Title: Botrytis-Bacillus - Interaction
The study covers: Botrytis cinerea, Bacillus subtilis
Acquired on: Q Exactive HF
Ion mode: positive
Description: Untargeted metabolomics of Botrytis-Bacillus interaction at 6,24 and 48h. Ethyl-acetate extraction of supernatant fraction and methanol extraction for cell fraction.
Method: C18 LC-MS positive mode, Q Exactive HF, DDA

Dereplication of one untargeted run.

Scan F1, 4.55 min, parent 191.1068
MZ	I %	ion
145.101	100	C11H13+ (loss of CH2O2)
173.096	35	C12H13O+ (loss of H2O)
117.070	12	C9H9+ (loss of C3H6O2)
131.049	8	C9H7O+ (loss of C3H8O)
191.107	5	C12H15O2+ precursor
155.086	4	C12H11+ (loss of 2 H2O)
143.086	3	C11H11+ (loss of CH4O2)
167.977	3
91.055	3	C7H7+ benzyl/tropylium
139.982	3
135.044	2	C8H7O2+ (loss of C4H8)
145.065	2
105.070	2	C8H9+ (loss of C4H6O2)
149.060	1
130.077	1
116.966	1
131.085	1
What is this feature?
Level 2: Butylphthalide | C12H14O2 | [M+H]+ | CCCCC1OC(=O)c2ccccc21. (Benzofurans)

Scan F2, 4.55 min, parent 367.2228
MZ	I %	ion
224.165	100	C13H22NO2+
156.102	89	C8H14NO2+
69.070	11	C5H9+
254.151	4
83.086	4	C6H11+
121.102	4
Identity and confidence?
Likely formula C19H30N2O5 ([M+H]+, ion C19H31N2O5+). Class: Carboxylic acids and derivatives.

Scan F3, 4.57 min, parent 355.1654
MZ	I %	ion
162.091	100	C10H12NO+
309.160	64	C19H21N2O2+ (loss of CH2O2)
174.128	46	C12H16N+
134.097	29	C9H12N+
281.165	18	C18H21N2O+ (loss of C2H2O3)
190.086	7	C11H12NO2+
117.070	4
210.091	4
150.091	3
220.134	3
91.058	3
355.164	2	C20H23N2O4+ precursor
132.081	2
105.070	2
285.009	2
108.045	2
190.106	1
182.095	1
Identity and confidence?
Likely formula C20H22N2O4 ([M+H]+, ion C20H23N2O4+). Class: Carboxylic acids and derivatives.

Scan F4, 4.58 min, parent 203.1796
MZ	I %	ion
203.179	100	C15H23+ precursor
95.086	53	C7H11+
147.117	50	C11H15+ (loss of C4H8)
109.101	33	C8H13+ (loss of C7H10)
81.070	28	C6H9+
107.086	24	C8H11+ (loss of C7H12)
133.101	24	C10H13+ (loss of C5H10)
105.070	22	C8H9+ (loss of C7H14)
119.085	19	C9H11+ (loss of C6H12)
161.132	14	C12H17+ (loss of C3H6)
121.101	12	C9H13+ (loss of C6H10)
175.148	12	C13H19+ (loss of C2H4)
93.070	11	C7H9+
67.055	7	C5H7+
69.070	6	C5H9+
91.055	5	C7H7+
123.117	4	C9H15+ (loss of C6H8)
157.101	4
What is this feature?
Composition C15H23+; not identified further.

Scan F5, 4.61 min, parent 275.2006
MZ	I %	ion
121.065	100	C8H9O+
147.080	49	C10H11O+
163.112	44	C11H15O+
275.200	42	C18H27O2+ precursor
215.143	27	C15H19O+ (loss of C3H8O)
55.055	27	C4H7+
173.097	17	C12H13O+
161.096	15	C11H13O+
189.127	14	C13H17O+ (loss of C5H10O)
159.080	14	C11H11O+
201.127	12
133.064	12	C9H9O+
107.049	11	C7H7O+
105.070	10	C8H9+
257.190	10
95.086	9	C7H11+
91.054	9	C7H7+
133.101	9	C10H13+
What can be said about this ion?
Composition C18H27O2+; not identified further.

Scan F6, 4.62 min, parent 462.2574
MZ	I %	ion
462.257	100	C22H37N3NaO6+ precursor
365.205	54	C17H30N2NaO5+ (loss of C5H7NO)
252.121	17
138.053	12	C5H9NNaO2+
206.115	6
251.136	6
219.212	4	C16H27+
319.199	3	C16H28N2NaO3+
120.081	3	C8H10N+
154.084	3	C6H13NNaO2+
86.097	2	C5H12N+
234.111	2	C11H17NNaO3+
434.261	2
347.193	1
233.126	1
70.066	1
303.323	1
153.053	1
Which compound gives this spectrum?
Likely formula C22H37N3O6 ([M+Na]+, ion C22H37N3NaO6+). Class: Carboxylic acids and derivatives.

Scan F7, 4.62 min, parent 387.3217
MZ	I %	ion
115.087	100	C5H11N2O+
70.066	50	C4H8N+
116.071	15	C5H10NO2+
351.300	4	C21H39N2O2+ (loss of 2 H2O)
218.139	3
133.098	3	C5H13N2O2+
141.066	3
369.311	3	C21H41N2O3+ (loss of H2O)
97.077	3
333.290	2
113.071	2	C5H9N2O+
69.071	2	C5H9+
71.050	2
158.081	2
83.086	2	C6H11+
370.297	2
97.102	1	C7H13+
87.092	1
Identity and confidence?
Formula C21H42N2O4, ion [M+H]+. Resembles 3-hydroxyhexadecanoyl ornithine (CCCCCCCCCCCCCC(O)CC(=O)NC(CCCN)C(=O)O) but not peak for peak; possibly an isomer. Branching and double-bond position are not determined by this spectrum.

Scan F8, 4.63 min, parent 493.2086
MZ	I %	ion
309.087	100	C17H13N2O4+
263.081	93	C16H11N2O2+
376.164	79	C19H24N2O6+•
281.092	65	C16H13N2O3+
303.335	11
334.117	9
411.802	5
358.154	5
Best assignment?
Likely formula C26H28N4O6 ([M+H]+, ion C26H29N4O6+).

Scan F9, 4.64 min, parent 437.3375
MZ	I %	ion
437.337	100	C25H45N2O4+ precursor
164.107	49	C10H14NO+
237.159	43	C13H21N2O2+
238.217	39	C15H28NO+
136.112	23	C9H14N+
217.751	18
98.060	16	C5H8NO+
182.117	16	C10H16NO2+
303.332	14
81.070	8	C6H9+
74.060	6	C3H8NO+
91.989	6
431.269	5
Best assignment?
Composition C25H45N2O4+; not identified further.

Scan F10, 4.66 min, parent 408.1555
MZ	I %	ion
263.081	100	C16H11N2O2+
309.087	60	C17H13N2O4+ (loss of C5H9NO)
281.092	47	C16H13N2O3+
408.155	15	C22H22N3O5+ precursor
362.149	10
206.084	4
390.144	3
235.087	2
218.889	2
207.092	2
130.065	1
188.071	1
218.916	1
247.086	1
What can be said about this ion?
Likely formula C22H21N3O5 ([M+H]+, ion C22H22N3O5+).
Structure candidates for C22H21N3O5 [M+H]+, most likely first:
CC(C)C(NC(=O)c1cc2c([nH]c3ccccc32)c(-c2ccc(CO)o2)n1)C(=O)O (in silico): 0.23
none of these: 0.77

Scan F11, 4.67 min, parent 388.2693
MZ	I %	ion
144.065	100	C6H10NO3+
126.055	46	C6H8NO2+
96.045	32	C5H6NO+
218.785	32
322.237	30
84.045	22	C4H6NO+
86.097	9	C5H12N+
69.071	9	C5H9+
115.087	8
132.102	8	C6H14NO2+
304.228	7	C19H30NO2+ (loss of CH8O4)
98.060	6	C5H8NO+
99.044	5	C5H7O2+
303.333	5
225.114	5
109.029	5	C6H5O2+
195.067	4
55.055	4	C4H7+
Identity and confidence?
Composition C20H38NO6+; not identified further.

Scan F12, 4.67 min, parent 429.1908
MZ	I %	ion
133.065	100	C9H9O+
119.086	12	C9H11+
81.034	6	C5H5O+
105.070	4	C8H9+
111.045	2
123.081	2
69.034	2
303.325	1
129.055	1
What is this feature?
Tentative composition C24H29O7+.

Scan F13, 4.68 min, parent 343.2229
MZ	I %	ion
86.097	100	C5H12N+
72.081	58	C4H10N+
132.102	47	C6H14NO2+
184.133	19	C10H18NO2+
85.065	13	C5H9O+
219.107	7
57.071	7	C4H9+
55.055	3
239.118	2
326.305	2
308.293	2
240.227	1
234.767	1
Annotation?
Likely formula C17H30N2O5 ([M+H]+, ion C17H31N2O5+). Class: Carboxylic acids and derivatives.

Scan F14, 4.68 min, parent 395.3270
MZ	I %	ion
395.327	100	C23H43N2O3+ precursor
196.206	35	C13H26N+
195.149	34	C11H19N2O+
164.107	30	C10H14NO+
98.060	19	C5H8NO+
220.124	8
349.156	8
377.318	7	C23H41N2O2+ (loss of H2O)
136.112	6	C9H14N+
220.149	5
83.050	4	C5H7O+
306.239	4
266.211	4
338.990	2
63.985	2
227.739	2
138.129	2	C9H16N+
55.055	2	C4H7+
What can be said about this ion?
Composition C23H43N2O3+; not identified further.
Structure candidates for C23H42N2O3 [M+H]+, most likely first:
CN1C(=O)C2(CC(C)(C)N(O)C(C)(C)C2)OC12CCCCCCCCCCC2 (in silico): 0.12
none of these: 0.88

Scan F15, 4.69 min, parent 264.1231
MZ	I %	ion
236.128	100	C13H18NO3+ (loss of CO)
177.115	31
122.060	18	C7H8NO+
190.122	12	C12H16NO+ (loss of C2H2O3)
162.091	12	C10H12NO+
69.070	10	C5H9+
168.066	10	C8H10NO3+ (loss of C6H8O)
120.044	7	C7H6NO+
180.066	6	C9H10NO3+ (loss of C5H8O)
162.054	4	C9H8NO2+
70.066	4
167.058	3
134.060	3
190.861	2
Which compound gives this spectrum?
Composition C14H18NO4+; not identified further.
Structure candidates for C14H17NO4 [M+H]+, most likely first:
2-(2,2-diethyl-3-oxo-1,4-benzoxazin-4-yl)acetic acid, CCC1(CC)Oc2ccccc2N(CC(=O)O)C1=O: 0.10
none of these: 0.90

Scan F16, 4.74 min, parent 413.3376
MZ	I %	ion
115.087	100	C5H11N2O+
70.066	47	C4H8N+
116.071	16	C5H10NO2+
377.316	5	C23H41N2O2+ (loss of 2 H2O)
141.066	4	C6H9N2O2+
97.077	3
69.071	3
141.084	2
133.097	2
96.099	2
81.071	2
Identity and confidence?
Likely formula C23H44N2O4 ([M+H]+, ion C23H45N2O4+). Class: Carboxylic acids and derivatives.

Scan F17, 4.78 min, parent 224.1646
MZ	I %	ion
156.102	100	C8H14NO2+ (loss of C5H8)
69.070	37	C5H9+
224.164	16	C13H22NO2+ precursor
83.086	16	C6H11+
155.974	10
111.081	8	C7H11O+
128.107	8	C7H14NO+ (loss of C6H8O)
55.055	7	C4H7+
177.956	7
186.113	5
94.901	4
What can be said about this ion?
Composition C13H22NO2+; not identified further.

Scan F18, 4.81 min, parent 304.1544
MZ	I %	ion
258.149	100	C16H20NO2+ (loss of CH2O2)
190.086	52	C11H12NO2+
120.081	31	C8H10N+
173.060	16	C11H9O2+
145.065	13	C10H9O+
69.070	13	C5H9+
91.055	11	C7H7+
286.144	11	C17H20NO3+ (loss of H2O)
230.154	9	C15H20NO+ (loss of C2H2O3)
55.018	8	C3H3O+
146.060	7	C9H8NO+
111.081	7	C7H11O+
116.100	5
Annotation?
Likely formula C17H21NO4 ([M+H]+, ion C17H22NO4+).
Structure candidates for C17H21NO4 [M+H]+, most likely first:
2-(3-benzyl-2,5-dioxopyrrolidin-1-yl)hexanoic acid, CCCCC(C(=O)O)N1C(=O)CC(Cc2ccccc2)C1=O: 0.18
CCCCC(C(=O)O)N1C(=O)C2C3C=CC(C4CC34)C2C1=O: 0.07
CCC(C)C(C(=O)O)N1C(=O)CC(Cc2ccccc2)C1=O (in silico): 0.05
none of these: 0.70

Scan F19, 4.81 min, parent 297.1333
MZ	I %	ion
133.065	100	C9H9O+
283.029	11
107.086	5	C8H11+
105.070	4
69.034	3
81.034	3
266.997	3
151.076	3
91.058	2
83.049	2
85.028	2
129.055	2
225.044	2
Which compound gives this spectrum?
Likely formula C15H20O6 ([M+H]+, ion C15H21O6+). Class: Benzene and substituted derivatives.

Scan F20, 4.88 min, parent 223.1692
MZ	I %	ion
149.132	100	C11H17+ (loss of C3H6O2)
121.101	56	C9H13+
107.086	34	C8H11+
109.101	23	C8H13+
135.117	22	C10H15+ (loss of C4H8O2)
69.070	19	C5H9+
205.159	15	C14H21O+ (loss of H2O)
223.169	15	C14H23O2+ precursor
115.075	12	C6H11O2+
177.164	10	C13H21+ (loss of CH2O2)
57.070	10	C4H9+
167.107	9	C10H15O2+ (loss of C4H8)
93.070	8	C7H9+
83.086	7	C6H11+
95.086	7	C7H11+
71.086	7	C5H11+
147.117	6	C11H15+ (loss of C3H8O2)
111.081	5	C7H11O+
Which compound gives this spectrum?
Composition C14H23O2+; not identified further.

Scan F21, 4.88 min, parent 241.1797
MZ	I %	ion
167.143	100	C11H19O+ (loss of C3H6O2)
69.071	63	C5H9+
149.133	36	C11H17+ (loss of C3H8O3)
107.086	29	C8H11+
83.086	27	C6H11+
69.034	26	C4H5O+
109.102	24	C8H13+
123.117	23	C9H15+
121.101	22	C9H13+
125.096	15	C8H13O+
95.086	14	C7H11+
153.091	14	C9H13O2+ (loss of C5H12O)
97.101	13	C7H13+
143.070	13	C7H11O3+ (loss of C7H14)
111.081	13	C7H11O+
55.055	13	C4H7+
223.169	11	C14H23O2+ (loss of H2O)
85.029	10	C4H5O2+
Identity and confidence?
Composition C14H25O3+; not identified further.

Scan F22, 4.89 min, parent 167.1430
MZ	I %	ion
123.117	100	C9H15+ (loss of C2H4O)
109.101	63	C8H13+ (loss of C3H6O)
121.101	53	C9H13+ (loss of C2H6O)
83.086	30	C6H11+ (loss of C5H8O)
107.086	22	C8H11+ (loss of C3H8O)
95.086	22	C7H11+ (loss of C4H8O)
149.133	22	C11H17+ (loss of H2O)
111.081	19	C7H11O+ (loss of C4H8)
167.140	19
81.071	13	C6H9+ (loss of C5H10O)
69.071	12	C5H9+ (loss of C6H10O)
93.070	11	C7H9+ (loss of C4H10O)
57.071	10	C4H9+
85.065	6	C5H9O+ (loss of C6H10)
55.055	6	C4H7+
67.055	6	C5H7+
97.065	5	C6H9O+ (loss of C5H10)
152.061	5
What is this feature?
Composition C11H19O+; not identified further.

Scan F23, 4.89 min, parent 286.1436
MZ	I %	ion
156.081	100	C11H10N+
286.144	94	C17H20NO3+ precursor
212.144	76	C15H18N+ (loss of C2H2O3)
258.149	62	C16H20NO2+ (loss of CO)
143.073	49	C10H9N+•
144.081	28	C10H10N+
170.096	24	C12H12N+
69.070	12	C5H9+
202.086	10
184.076	8	C12H10NO+
240.106	7
230.080	6
91.054	5	C7H7+
55.988	4
Best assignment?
Likely formula C17H19NO3 ([M+H]+, ion C17H20NO3+).
Structure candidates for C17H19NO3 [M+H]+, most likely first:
2-[formyl(naphthalen-1-yl)amino]-4-methylpentanoic acid, CC(C)CC(C(=O)O)N(C=O)c1cccc2ccccc12: 0.09
CC(C)CC(C(=O)O)N(C=O)c1ccc2ccccc2c1 (in silico): 0.05
none of these: 0.86

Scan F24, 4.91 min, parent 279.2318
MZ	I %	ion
81.070	100	C6H9+
67.055	93	C5H7+
95.086	91	C7H11+
109.102	26	C8H13+
133.065	23	C9H9O+
123.117	14	C9H15+
279.232	14	C18H31O2+ precursor
137.132	12	C10H17+
69.070	12	C5H9+
173.132	12
83.050	9	C5H7O+
149.133	8	C11H17+
107.086	8	C8H11+
131.085	7	C10H11+
79.055	7	C6H7+
55.055	6	C4H7+
93.071	6	C7H9+
83.086	6	C6H11+
Best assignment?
Composition C18H31O2+; not identified further. Class: Fatty Acyls.

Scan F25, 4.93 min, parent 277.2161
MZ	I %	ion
277.216	100	C18H29O2+ precursor
81.070	87	C6H9+
107.086	69	C8H11+
249.222	64	C17H29O+ (loss of CO)
93.070	61	C7H9+
95.086	58	C7H11+
123.117	56	C9H15+
179.143	51	C12H19O+ (loss of C6H10O)
67.055	47	C5H7+
193.159	45	C13H21O+ (loss of C5H8O)
79.055	40	C6H7+
121.102	40	C9H13+
231.211	38	C17H27+ (loss of CH2O2)
169.034	35
135.117	35	C10H15+
197.066	34
241.195	33	C18H25+ (loss of 2 H2O)
259.206	31	C18H27O+ (loss of H2O)
Best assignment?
Composition C18H29O2+; not identified further.

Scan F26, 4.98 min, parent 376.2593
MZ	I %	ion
376.259	100	C21H34N3O3+ precursor
57.071	24	C4H9+
302.186	19	C17H24N3O2+ (loss of C4H10O)
209.128	11	C11H17N2O2+
292.202	10	C16H26N3O2+ (loss of C5H8O)
293.186	10
275.175	6
218.129	4	C12H16N3O+
219.087	3
358.249	2	C21H32N3O2+ (loss of H2O)
126.055	2	C6H8NO2+
219.113	1	C12H15N2O2+
125.071	1	C6H9N2O+
94.061	1
208.144	1
210.112	1	C11H16NO3+
343.223	1
94.068	1
Annotation?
Composition C21H34N3O3+; not identified further. Class: Benzene and substituted derivatives.

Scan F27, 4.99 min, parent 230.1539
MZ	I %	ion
91.055	100	C7H7+
230.155	69	C15H20NO+ precursor
117.070	67	C9H9+
129.070	63	C10H9+
157.065	42	C11H9O+ (loss of C4H11N)
131.085	42	C10H11+ (loss of C5H9NO)
143.085	35	C11H11+ (loss of C4H9NO)
160.076	34	C10H10NO+ (loss of C5H10)
105.070	34	C8H9+
69.071	22	C5H9+
132.081	19	C9H10N+ (loss of C6H10O)
115.054	18	C9H7+
174.092	18	C11H12NO+ (loss of C4H8)
185.132	17	C14H17+ (loss of CH3NO)
171.117	16	C13H15+ (loss of C2H5NO)
106.065	15	C7H8N+
222.041	11
145.101	9	C11H13+ (loss of C4H7NO)
Annotation?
Composition C15H20NO+; not identified further.

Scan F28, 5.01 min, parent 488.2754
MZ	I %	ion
70.066	100	C4H8N+
229.154	28	C11H21N2O3+
86.097	13	C5H12N+
116.071	9	C5H10NO2+
74.097	9	C4H12N+
120.081	6	C8H10N+
91.055	6	C7H7+
232.135	5
345.196	4	C23H25N2O+
103.892	4
What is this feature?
Likely formula C26H37N3O6 ([M+H]+, ion C26H38N3O6+).

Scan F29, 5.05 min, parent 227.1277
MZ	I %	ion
83.086	100	C6H11+
55.055	94	C4H7+
73.029	37	C3H5O2+
55.019	11	C3H3O+
53.039	1
90.978	1
Best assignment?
Likely formula C12H18O4 ([M+H]+, ion C12H19O4+).
Structure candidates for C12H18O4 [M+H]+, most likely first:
1,6-Bis(acryloyloxy)hexane, C=CC(=O)OCCCCCCOC(=O)C=C: 0.49
(3-methyl-5-prop-2-enoyloxypentyl) prop-2-enoate, C=CC(=O)OCCC(C)CCOC(=O)C=C: 0.07
2-prop-2-enoyloxyhexyl prop-2-enoate, C=CC(=O)OCC(CCCC)OC(=O)C=C: 0.04
5-prop-2-enoyloxyhexyl prop-2-enoate, C=CC(=O)OCCCCC(C)OC(=O)C=C: 0.04
none of these: 0.36
